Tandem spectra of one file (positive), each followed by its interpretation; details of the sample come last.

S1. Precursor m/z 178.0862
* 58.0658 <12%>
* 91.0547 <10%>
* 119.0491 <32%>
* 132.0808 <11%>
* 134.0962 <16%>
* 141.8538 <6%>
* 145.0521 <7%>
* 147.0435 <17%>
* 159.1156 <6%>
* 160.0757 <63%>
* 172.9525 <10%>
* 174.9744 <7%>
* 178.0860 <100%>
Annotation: Composition C10H12NO2+; not identified further. Confidence 0.99. Retention 1.7 min.
Peaks: 178.0860: C10H12NO2+ precursor; 160.0757: C10H10NO+ (loss of H2O); 147.0435: C9H7O2+ (loss of CH5N); 145.0521: C9H7NO+•; 134.0962: C9H12N+ (loss of CO2); 132.0808: C9H10N+ (loss of CH2O2); 119.0491: C8H7O+ (loss of C2H5NO); 91.0547: C7H7+ (loss of C3H5NO2); 58.0658: C3H8N+

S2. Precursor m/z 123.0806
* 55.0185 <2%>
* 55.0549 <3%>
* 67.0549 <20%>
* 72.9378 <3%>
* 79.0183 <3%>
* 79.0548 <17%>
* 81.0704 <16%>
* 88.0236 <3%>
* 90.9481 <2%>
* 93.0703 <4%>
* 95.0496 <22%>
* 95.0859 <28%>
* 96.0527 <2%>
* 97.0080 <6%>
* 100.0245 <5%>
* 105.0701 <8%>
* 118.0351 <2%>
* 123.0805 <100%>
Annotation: Composition C8H11O+; not identified further. Confidence 1.00. Retention 2.1 min.
Peaks: 123.0805: C8H11O+ precursor; 105.0701: C8H9+ (loss of H2O); 95.0859: C7H11+ (loss of CO); 95.0496: C6H7O+ (loss of C2H4); 93.0703: C7H9+ (loss of CH2O); 81.0704: C6H9+ (loss of C2H2O); 79.0548: C6H7+ (loss of C2H4O); 79.0183: C5H3O+ (loss of C3H8); 67.0549: C5H7+ (loss of C3H4O); 55.0549: C4H7+ (loss of C4H4O); 55.0185: C3H3O+ (loss of C5H8)

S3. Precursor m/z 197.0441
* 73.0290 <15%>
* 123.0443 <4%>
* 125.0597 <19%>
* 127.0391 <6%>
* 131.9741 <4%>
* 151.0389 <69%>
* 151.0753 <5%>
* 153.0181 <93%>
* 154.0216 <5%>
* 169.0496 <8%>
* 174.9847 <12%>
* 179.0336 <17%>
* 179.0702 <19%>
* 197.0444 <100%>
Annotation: Ion C9H9O5+, likely [M+H]+ of C9H8O5; structure open. Confidence 0.84. Retention 2.2 min.
Candidates for C9H8O5 [M+H]+, with the chance of each: O=C1CC(O)Oc2cc(O)cc(O)c21 (in silico) 0.14; 3,5,7-trihydroxy-2,3-dihydrochromen-4-one, O=C1c2c(O)cc(O)cc2OCC1O 0.07; other 0.79
Peaks: 197.0444: C9H9O5+ precursor; 179.0336: C9H7O4+ (loss of H2O); 169.0496: C8H9O4+ (loss of CO); 153.0181: C7H5O4+ (loss of C2H4O); 151.0389: C8H7O3+ (loss of CH2O2); 127.0391: C6H7O3+ (loss of C3H2O2); 125.0597: C7H9O2+ (loss of C2O3); 123.0443: C7H7O2+ (loss of C2H2O3); 73.0290: C3H5O2+

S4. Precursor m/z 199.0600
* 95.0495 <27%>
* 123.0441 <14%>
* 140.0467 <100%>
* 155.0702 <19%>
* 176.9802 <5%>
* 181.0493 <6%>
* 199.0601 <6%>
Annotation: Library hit: Syringic acid; C9H10O5; [M+H]+; COc1cc(C(=O)O)cc(OC)c1O. Retention 2.2 min.
Peaks: 199.0601: C9H11O5+ precursor; 181.0493: C9H9O4+ (loss of H2O); 155.0702: C8H11O3+ (loss of CO2); 140.0467: C7H8O3+•; 123.0441: C7H7O2+ (loss of C2H4O3); 95.0495: C6H7O+

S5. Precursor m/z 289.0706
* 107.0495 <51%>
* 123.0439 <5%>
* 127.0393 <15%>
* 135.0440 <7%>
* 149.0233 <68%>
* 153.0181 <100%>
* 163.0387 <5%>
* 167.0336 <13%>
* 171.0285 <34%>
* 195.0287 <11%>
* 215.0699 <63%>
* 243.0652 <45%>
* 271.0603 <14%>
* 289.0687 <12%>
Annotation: Neutral formula C15H12O6 ([M+H]+); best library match Dihydrokaempferol, SMILES O=C1c2c(O)cc(O)cc2OC(c2ccc(O)cc2)C1O. Retention 2.3 min.
Peaks: 289.0687: C15H13O6+ precursor; 271.0603: C15H11O5+ (loss of H2O); 243.0652: C14H11O4+ (loss of CH2O2); 215.0699: C13H11O3+ (loss of C2H2O3); 195.0287: C9H7O5+ from *C1Oc2cc(O)cc(O)c2C(=O)C1O; 167.0336: C8H7O4+; 163.0387: C9H7O3+; 153.0181: C7H5O4+; 149.0233: C8H5O3+; 135.0440: C8H7O2+; 127.0393: C6H7O3+; 123.0439: C7H7O2+; 107.0495: C7H7O+

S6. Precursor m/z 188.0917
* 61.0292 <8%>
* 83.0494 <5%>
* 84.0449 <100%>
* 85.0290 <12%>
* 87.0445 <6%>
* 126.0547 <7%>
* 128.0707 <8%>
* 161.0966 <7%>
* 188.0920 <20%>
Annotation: Composition C8H14NO4+; not identified further. Confidence 1.00. Retention 2.3 min.
Candidates for C8H15NO5 [M+H-H2O]+, with the chance of each: 2-(Acetylamino)-2,6-Dideoxy-Alpha-Galactopyranose, CC(=O)NC1C(O)OC(C)C(O)C1O 0.44; N-(3,4,5-trihydroxy-6-methyloxan-2-yl)acetamide, CC(=O)NC1OC(C)C(O)C(O)C1O 0.05; other 0.51
Peaks: 188.0920: C8H14NO4+ precursor; 128.0707: C6H10NO2+ (loss of C2H4O2); 126.0547: C6H8NO2+ (loss of C2H6O2); 87.0445: C4H7O2+; 85.0290: C4H5O2+; 84.0449: C4H6NO+; 83.0494: C5H7O+; 61.0292: C2H5O2+

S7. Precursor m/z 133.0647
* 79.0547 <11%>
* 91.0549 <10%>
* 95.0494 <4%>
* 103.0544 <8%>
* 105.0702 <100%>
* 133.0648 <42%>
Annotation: Composition C9H9O+; not identified further. Possibly formed in the source. Confidence 1.00. Retention 2.4 min.
Peaks: 133.0648: C9H9O+ precursor; 105.0702: C8H9+ (loss of CO); 103.0544: C8H7+ (loss of CH2O); 95.0494: C6H7O+ (loss of C3H2); 91.0549: C7H7+ (loss of C2H2O); 79.0547: C6H7+ (loss of C3H2O)

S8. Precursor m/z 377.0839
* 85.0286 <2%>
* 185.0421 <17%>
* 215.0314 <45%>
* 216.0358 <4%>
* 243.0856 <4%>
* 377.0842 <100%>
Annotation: Ion C16H18NaO9+, likely [M+Na]+ of C16H18O9; structure open. Confidence 0.97. Retention 2.5 min.
Peaks: 377.0842: C16H18NaO9+ precursor; 215.0314: C10H8NaO4+; 185.0421: C6H10NaO5+; 85.0286: C4H5O2+

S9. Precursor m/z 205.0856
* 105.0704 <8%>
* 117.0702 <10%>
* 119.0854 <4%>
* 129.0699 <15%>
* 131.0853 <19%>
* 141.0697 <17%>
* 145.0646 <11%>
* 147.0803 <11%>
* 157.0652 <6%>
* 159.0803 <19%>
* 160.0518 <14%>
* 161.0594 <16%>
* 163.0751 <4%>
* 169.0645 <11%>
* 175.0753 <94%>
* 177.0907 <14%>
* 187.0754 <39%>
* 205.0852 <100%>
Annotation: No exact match. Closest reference: 1-[3-hydroxy-2-(2-hydroxypropan-2-yl)-2,3-dihydro-1-benzofuran-5-yl]ethanone, CC(=O)c1ccc2c(c1)C(O)C(C(C)(C)O)O2 ([M+H-H2O]+ 219.1016), shifted by -14.0157 (-CH2). That gives C12H13O3+. Treat the relationship as a lead only. Retention 2.5 min.
Peaks: 205.0852: C12H13O3+ precursor; 187.0754: C12H11O2+ (loss of H2O); 175.0753: C11H11O2+ (loss of CH2O); 169.0645: C12H9O+ (loss of 2 H2O); 161.0594: C10H9O2+ (loss of C2H4O); 160.0518: C10H8O2+•; 159.0803: C11H11O+ (loss of CH2O2); 157.0652: C11H9O+ (loss of CH4O2); 145.0646: C10H9O+ (loss of C2H4O2); 141.0697: C11H9+ (loss of CH2O2 + H2O); 131.0853: C10H11+ (loss of C2H2O3); 129.0699: C10H9+ (loss of C2H4O3); 119.0854: C9H11+ (loss of C3H2O3); 117.0702: C9H9+ (loss of C3H4O3); 105.0704: C8H9+

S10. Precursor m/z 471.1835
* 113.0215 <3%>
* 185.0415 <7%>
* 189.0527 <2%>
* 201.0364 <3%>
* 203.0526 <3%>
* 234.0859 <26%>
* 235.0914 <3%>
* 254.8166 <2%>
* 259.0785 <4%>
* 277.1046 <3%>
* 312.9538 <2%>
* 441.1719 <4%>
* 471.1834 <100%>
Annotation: Ion C20H32NaO11+, likely [M+Na]+ of C20H32O11; structure open. Confidence 0.97. Retention 2.5 min.
Candidates for C20H32O11 [M+Na]+, with the chance of each: COc1cc(CCCO)cc(OC)c1OC(CO)COC1OC(CO)C(O)C(O)C1O (in silico) 0.19; COc1cc(OC(CO)COC2OC(CO)C(O)C(O)C2O)c(OC)cc1CCCO 0.13; other 0.68
Peaks: 471.1834: C20H32NaO11+ precursor; 277.1046: C13H18NaO5+; 234.0859: C11H15NaO4+•; 203.0526: C6H12NaO6+; 189.0527: C9H10NaO3+; 113.0215: C3H6NaO3+

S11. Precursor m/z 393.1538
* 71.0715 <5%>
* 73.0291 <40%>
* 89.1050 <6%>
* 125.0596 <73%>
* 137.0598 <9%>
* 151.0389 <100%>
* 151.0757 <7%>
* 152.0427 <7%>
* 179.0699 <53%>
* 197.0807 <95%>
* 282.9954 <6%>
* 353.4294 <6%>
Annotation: Composition C20H25O8+; not identified further. Confidence 1.00. Retention 2.6 min.
Peaks: 197.0807: C10H13O4+; 179.0699: C10H11O3+; 151.0757: C9H11O2+; 151.0389: C8H7O3+; 137.0598: C8H9O2+; 125.0596: C7H9O2+; 73.0291: C3H5O2+

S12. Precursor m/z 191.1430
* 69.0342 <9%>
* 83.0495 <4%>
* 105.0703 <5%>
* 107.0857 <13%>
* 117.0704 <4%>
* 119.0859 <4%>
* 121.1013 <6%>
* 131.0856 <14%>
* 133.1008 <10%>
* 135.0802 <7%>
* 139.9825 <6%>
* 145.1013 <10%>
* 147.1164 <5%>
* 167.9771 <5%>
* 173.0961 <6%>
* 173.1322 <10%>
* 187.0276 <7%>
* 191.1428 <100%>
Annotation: Composition C13H19O+; not identified further. Confidence 0.99. Retention 2.6 min.
Candidates for C13H18O [M+H]+, with the chance of each: 4-[(E)-but-2-enylidene]-3,5,5-trimethylcyclohex-2-en-1-one, CC=CC=C1C(C)=CC(=O)CC1(C)C 0.24; other 0.76
Peaks: 191.1428: C13H19O+ precursor; 173.1322: C13H17+ (loss of H2O); 147.1164: C11H15+ (loss of C2H4O); 145.1013: C11H13+ (loss of C2H6O); 135.0802: C9H11O+ (loss of C4H8); 133.1008: C10H13+ (loss of C3H6O); 131.0856: C10H11+ (loss of C3H8O); 121.1013: C9H13+ (loss of C4H6O); 119.0859: C9H11+ (loss of C4H8O); 117.0704: C9H9+ (loss of C4H10O); 107.0857: C8H11+ (loss of C5H8O); 105.0703: C8H9+ (loss of C5H10O); 83.0495: C5H7O+; 69.0342: C4H5O+

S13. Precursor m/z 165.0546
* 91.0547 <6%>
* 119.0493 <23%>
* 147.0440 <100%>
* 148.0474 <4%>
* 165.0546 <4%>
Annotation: Composition C9H9O3+; not identified further. Likely class: Cinnamic acids and derivatives. Confidence 1.00. Retention 2.6 min.
Peaks: 165.0546: C9H9O3+ precursor; 147.0440: C9H7O2+ (loss of H2O); 119.0493: C8H7O+ (loss of CH2O2); 91.0547: C7H7+ (loss of C2H2O3)

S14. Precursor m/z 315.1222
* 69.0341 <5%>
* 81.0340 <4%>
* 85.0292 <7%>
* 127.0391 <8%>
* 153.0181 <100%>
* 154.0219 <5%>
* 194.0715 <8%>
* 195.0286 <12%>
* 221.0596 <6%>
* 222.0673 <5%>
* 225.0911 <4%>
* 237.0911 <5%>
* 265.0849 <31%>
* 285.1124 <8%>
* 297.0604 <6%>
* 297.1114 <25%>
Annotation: Composition C18H19O5+; not identified further. Confidence 1.00. Retention 2.6 min.
Peaks: 285.1124: C17H17O4+ (loss of CH2O); 237.0911: C16H13O2+ (loss of C2H6O3); 225.0911: C15H13O2+ (loss of C3H6O3); 221.0596: C15H9O2+ (loss of C3H10O3); 195.0286: C9H7O5+; 153.0181: C7H5O4+; 127.0391: C6H7O3+; 85.0292: C4H5O2+; 81.0340: C5H5O+; 69.0341: C4H5O+

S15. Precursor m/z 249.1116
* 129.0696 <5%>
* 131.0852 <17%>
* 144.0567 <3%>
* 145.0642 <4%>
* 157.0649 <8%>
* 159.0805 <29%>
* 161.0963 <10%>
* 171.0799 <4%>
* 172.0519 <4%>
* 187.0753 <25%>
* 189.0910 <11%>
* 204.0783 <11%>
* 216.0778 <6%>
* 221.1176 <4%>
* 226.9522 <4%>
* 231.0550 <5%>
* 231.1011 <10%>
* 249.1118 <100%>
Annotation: Composition C14H17O4+; not identified further. Confidence 1.00. Retention 2.6 min.
Peaks: 249.1118: C14H17O4+ precursor; 221.1176: C13H17O3+ (loss of CO); 216.0778: C13H12O3+•; 204.0783: C12H12O3+•; 189.0910: C12H13O2+ (loss of C2H4O2); 187.0753: C12H11O2+ (loss of C2H6O2); 172.0519: C11H8O2+•; 171.0799: C12H11O+ (loss of C2H6O3); 161.0963: C11H13O+ (loss of C3H4O3); 159.0805: C11H11O+ (loss of C3H6O3); 157.0649: C11H9O+ (loss of C3H8O3); 145.0642: C10H9O+; 144.0567: C10H8O+•; 131.0852: C10H11+; 129.0696: C10H9+

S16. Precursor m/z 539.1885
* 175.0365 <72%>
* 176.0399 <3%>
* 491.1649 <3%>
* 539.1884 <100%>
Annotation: No annotation. Retention 2.7 min.

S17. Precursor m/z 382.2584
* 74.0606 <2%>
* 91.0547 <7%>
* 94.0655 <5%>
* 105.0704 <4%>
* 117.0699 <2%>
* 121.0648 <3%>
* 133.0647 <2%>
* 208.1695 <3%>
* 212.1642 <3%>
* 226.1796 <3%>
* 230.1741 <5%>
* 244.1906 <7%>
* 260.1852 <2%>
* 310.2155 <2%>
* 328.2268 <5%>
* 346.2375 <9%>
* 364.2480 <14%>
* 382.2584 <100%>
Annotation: Ion C21H36NO5+, likely [M+H]+ of C21H35NO5; structure open. Confidence 0.98. Retention 2.7 min.
Peaks: 382.2584: C21H36NO5+ precursor; 364.2480: C21H34NO4+ (loss of H2O); 346.2375: C21H32NO3+ (loss of 2 H2O); 310.2155: C18H30O4+•; 244.1906: C13H26NO3+; 212.1642: C12H22NO2+; 208.1695: C13H22NO+; 133.0647: C9H9O+; 121.0648: C8H9O+; 117.0699: C9H9+; 105.0704: C8H9+; 94.0655: C6H8N+; 91.0547: C7H7+; 74.0606: C3H8NO+

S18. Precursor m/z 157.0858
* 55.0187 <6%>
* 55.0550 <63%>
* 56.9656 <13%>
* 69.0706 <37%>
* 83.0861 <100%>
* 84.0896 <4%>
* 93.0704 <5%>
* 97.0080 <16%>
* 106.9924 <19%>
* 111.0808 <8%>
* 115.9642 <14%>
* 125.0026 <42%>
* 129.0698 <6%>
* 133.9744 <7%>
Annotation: Composition C8H13O3+; not identified further. Confidence 1.00. Retention 2.7 min.
Candidates, with the chance of each: Suberic acid, O=C(O)CCCCCCC(=O)O as [M+H-H2O]+ 0.19; 3,3,5-trimethyloxane-2,6-dione, CC1CC(C)(C)C(=O)OC1=O as [M+H]+ 0.08; 3-ethyl-3-methyloxane-2,6-dione, CCC1(C)CCC(=O)OC1=O as [M+H]+ 0.07; 3,3-dimethyloxepane-2,7-dione, CC1(C)CCCC(=O)OC1=O as [M+H]+ 0.06; other 0.60
Peaks: 111.0808: C7H11O+ (loss of CH2O2); 93.0704: C7H9+ (loss of CH2O2 + H2O); 83.0861: C6H11+ (loss of C2H2O3); 69.0706: C5H9+ (loss of C3H4O3); 55.0550: C4H7+; 55.0187: C3H3O+

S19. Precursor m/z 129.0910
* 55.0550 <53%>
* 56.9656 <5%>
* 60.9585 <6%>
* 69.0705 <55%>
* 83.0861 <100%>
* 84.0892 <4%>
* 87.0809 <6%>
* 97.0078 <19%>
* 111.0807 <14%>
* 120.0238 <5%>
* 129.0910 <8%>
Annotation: Ion C7H13O2+, likely [M+H]+ of C7H12O2; structure open. Likely class: Lactones. Confidence 0.92. Retention 2.7 min.
Candidates for C7H12O2 [M+H]+, with the chance of each: CCC1CCCC(=O)O1 0.04; 4-butan-2-yloxetan-2-one, CCC(C)C1CC(=O)O1 0.04; CC1CCC(=O)OC1C 0.04; other 0.88
Peaks: 129.0910: C7H13O2+ precursor; 111.0807: C7H11O+ (loss of H2O); 87.0809: C5H11O+ (loss of C2H2O); 83.0861: C6H11+ (loss of CH2O2); 69.0705: C5H9+ (loss of C2H4O2); 55.0550: C4H7+ (loss of C3H6O2)

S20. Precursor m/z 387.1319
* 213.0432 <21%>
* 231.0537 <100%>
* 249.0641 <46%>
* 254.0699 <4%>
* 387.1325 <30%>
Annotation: No confident match or formula. Retention 2.7 min.

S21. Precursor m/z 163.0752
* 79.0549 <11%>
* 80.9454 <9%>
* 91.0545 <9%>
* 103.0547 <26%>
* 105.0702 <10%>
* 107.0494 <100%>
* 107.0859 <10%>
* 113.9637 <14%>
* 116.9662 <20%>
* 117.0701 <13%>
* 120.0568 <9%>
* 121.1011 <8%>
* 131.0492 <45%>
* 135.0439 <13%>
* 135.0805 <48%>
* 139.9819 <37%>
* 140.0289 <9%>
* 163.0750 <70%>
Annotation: Composition C10H11O2+; not identified further. Confidence 1.00. Retention 2.7 min.
Peaks: 163.0750: C10H11O2+ precursor; 135.0805: C9H11O+ (loss of CO); 135.0439: C8H7O2+ (loss of C2H4); 131.0492: C9H7O+ (loss of CH4O); 117.0701: C9H9+ (loss of CH2O2); 107.0859: C8H11+ (loss of C2O2); 107.0494: C7H7O+ (loss of C3H4O); 105.0702: C8H9+ (loss of C2H2O2); 103.0547: C8H7+ (loss of C2H4O2); 91.0545: C7H7+ (loss of C3H4O2); 79.0549: C6H7+ (loss of C4H4O2)

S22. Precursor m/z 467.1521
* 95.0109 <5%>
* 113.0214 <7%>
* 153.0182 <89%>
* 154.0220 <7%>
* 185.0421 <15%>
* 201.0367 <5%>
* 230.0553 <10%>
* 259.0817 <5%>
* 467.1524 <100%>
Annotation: Ion C20H28NaO11+, likely [M+Na]+ of C20H28O11; structure open. Confidence 0.97. Retention 2.8 min.
Peaks: 467.1524: C20H28NaO11+ precursor; 259.0817: C11H15O7+; 230.0553: C11H11NaO4+•; 201.0367: C6H10NaO6+; 185.0421: C6H10NaO5+; 153.0182: C7H5O4+; 113.0214: C3H6NaO3+; 95.0109: C3H4NaO2+

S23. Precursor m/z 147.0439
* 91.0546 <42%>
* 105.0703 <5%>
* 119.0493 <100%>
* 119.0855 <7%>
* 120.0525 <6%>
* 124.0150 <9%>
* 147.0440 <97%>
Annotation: Composition C9H7O2+; not identified further. Confidence 1.00. Retention 2.8 min.
Peaks: 147.0440: C9H7O2+ precursor; 119.0493: C8H7O+ (loss of CO); 91.0546: C7H7+ (loss of C2O2)

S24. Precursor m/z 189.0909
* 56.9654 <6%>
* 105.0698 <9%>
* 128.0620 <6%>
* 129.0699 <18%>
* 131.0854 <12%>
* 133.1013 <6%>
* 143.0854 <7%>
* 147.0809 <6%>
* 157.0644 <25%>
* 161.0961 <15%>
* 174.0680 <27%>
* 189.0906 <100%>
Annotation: Composition C12H13O2+; not identified further. Confidence 1.00. Retention 2.9 min.
Peaks: 189.0906: C12H13O2+ precursor; 174.0680: C11H10O2+•; 161.0961: C11H13O+ (loss of CO); 157.0644: C11H9O+ (loss of CH4O); 147.0809: C10H11O+ (loss of C2H2O); 143.0854: C11H11+ (loss of CH2O2); 133.1013: C10H13+ (loss of C2O2); 131.0854: C10H11+ (loss of C2H2O2); 129.0699: C10H9+ (loss of C2H4O2); 128.0620: C10H8+•; 105.0698: C8H9+ (loss of C4H4O2)

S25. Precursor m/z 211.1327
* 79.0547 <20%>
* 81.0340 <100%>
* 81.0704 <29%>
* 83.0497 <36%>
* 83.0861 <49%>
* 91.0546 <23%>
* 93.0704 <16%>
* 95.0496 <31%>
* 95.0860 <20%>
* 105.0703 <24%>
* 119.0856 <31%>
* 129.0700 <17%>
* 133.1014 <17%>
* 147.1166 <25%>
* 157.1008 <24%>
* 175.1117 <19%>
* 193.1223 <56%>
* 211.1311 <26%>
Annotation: Composition C12H19O3+; not identified further. Confidence 1.00. Retention 2.9 min.
Candidates for C12H18O3 [M+H]+, with the chance of each: 2-furan-octanoic acid, O=C(O)CCCCCCCc1ccco1 0.29; other 0.71
Peaks: 211.1311: C12H19O3+ precursor; 193.1223: C12H17O2+ (loss of H2O); 175.1117: C12H15O+ (loss of 2 H2O); 157.1008: C12H13+ (loss of 3 H2O); 147.1166: C11H15+ (loss of CH2O2 + H2O); 133.1014: C10H13+ (loss of C2H6O3); 129.0700: C10H9+ (loss of C2H10O3); 119.0856: C9H11+ (loss of C3H8O3); 105.0703: C8H9+; 95.0860: C7H11+; 95.0496: C6H7O+; 93.0704: C7H9+; 91.0546: C7H7+; 83.0861: C6H11+; 83.0497: C5H7O+; 81.0704: C6H9+; 81.0340: C5H5O+; 79.0547: C6H7+

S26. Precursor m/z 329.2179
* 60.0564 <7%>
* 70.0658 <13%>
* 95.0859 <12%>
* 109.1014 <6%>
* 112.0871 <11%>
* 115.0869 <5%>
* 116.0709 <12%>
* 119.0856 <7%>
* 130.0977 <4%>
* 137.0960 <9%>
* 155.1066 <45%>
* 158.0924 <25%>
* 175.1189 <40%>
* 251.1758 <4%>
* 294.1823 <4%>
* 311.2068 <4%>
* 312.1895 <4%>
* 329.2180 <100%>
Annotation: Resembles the [M+H]+ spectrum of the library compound (CCCC=CC(=O)NC(CCCNC(=N)N)C(=O)O, m/z 271.1765); the precursor differs by +C3H6O. Likely C15H28N4O4, observed as [M+H]+. Treat the relationship as a lead only. Retention 2.9 min.
Peaks: 329.2180: C15H29N4O4+ precursor; 251.1758: C14H23N2O2+ (loss of CH6N2O2); 175.1189: C6H15N4O2+; 158.0924: C6H12N3O2+; 155.1066: C9H15O2+; 137.0960: C9H13O+; 130.0977: C5H12N3O+; 116.0709: C5H10NO2+; 115.0869: C5H11N2O+; 112.0871: C5H10N3+; 70.0658: C4H8N+

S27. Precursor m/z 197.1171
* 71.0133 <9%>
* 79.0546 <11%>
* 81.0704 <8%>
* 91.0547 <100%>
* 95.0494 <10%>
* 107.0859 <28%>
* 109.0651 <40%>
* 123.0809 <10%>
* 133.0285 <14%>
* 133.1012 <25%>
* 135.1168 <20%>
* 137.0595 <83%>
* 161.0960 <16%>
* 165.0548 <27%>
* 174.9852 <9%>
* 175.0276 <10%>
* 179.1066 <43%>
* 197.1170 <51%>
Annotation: Composition C11H17O3+; not identified further. Confidence 1.00. Retention 3.0 min.
Peaks: 197.1170: C11H17O3+ precursor; 179.1066: C11H15O2+ (loss of H2O); 161.0960: C11H13O+ (loss of 2 H2O); 137.0595: C8H9O2+ (loss of C3H8O); 135.1168: C10H15+ (loss of CH2O3); 133.1012: C10H13+ (loss of CH2O2 + H2O); 123.0809: C8H11O+ (loss of C3H6O2); 109.0651: C7H9O+ (loss of C4H8O2); 107.0859: C8H11+ (loss of C3H6O3); 95.0494: C6H7O+; 91.0547: C7H7+; 81.0704: C6H9+; 79.0546: C6H7+; 71.0133: C3H3O2+

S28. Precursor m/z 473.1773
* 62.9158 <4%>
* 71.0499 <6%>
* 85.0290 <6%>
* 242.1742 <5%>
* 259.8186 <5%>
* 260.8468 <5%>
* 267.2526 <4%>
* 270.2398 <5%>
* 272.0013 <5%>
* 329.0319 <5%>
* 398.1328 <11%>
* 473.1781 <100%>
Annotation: Not annotated. Retention 3.0 min.

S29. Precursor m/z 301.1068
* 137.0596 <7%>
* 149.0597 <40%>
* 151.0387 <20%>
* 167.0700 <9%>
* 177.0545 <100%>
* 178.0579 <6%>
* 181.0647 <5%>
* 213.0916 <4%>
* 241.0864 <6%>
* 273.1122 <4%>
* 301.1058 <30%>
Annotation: Composition C17H17O5+; not identified further. Confidence 1.00. Retention 3.0 min.
Peaks: 301.1058: C17H17O5+ precursor; 273.1122: C16H17O4+ (loss of CO); 241.0864: C15H13O3+ (loss of C2H4O2); 213.0916: C14H13O2+ (loss of C3H4O3); 181.0647: C13H9O+; 177.0545: C10H9O3+; 167.0700: C9H11O3+; 151.0387: C8H7O3+; 149.0597: C9H9O2+; 137.0596: C8H9O2+

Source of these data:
Acquired on: Q Exactive
Run type: blank
Method: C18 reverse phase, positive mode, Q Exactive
Dataset: ONR Primary - Stool and Plasma
Accession: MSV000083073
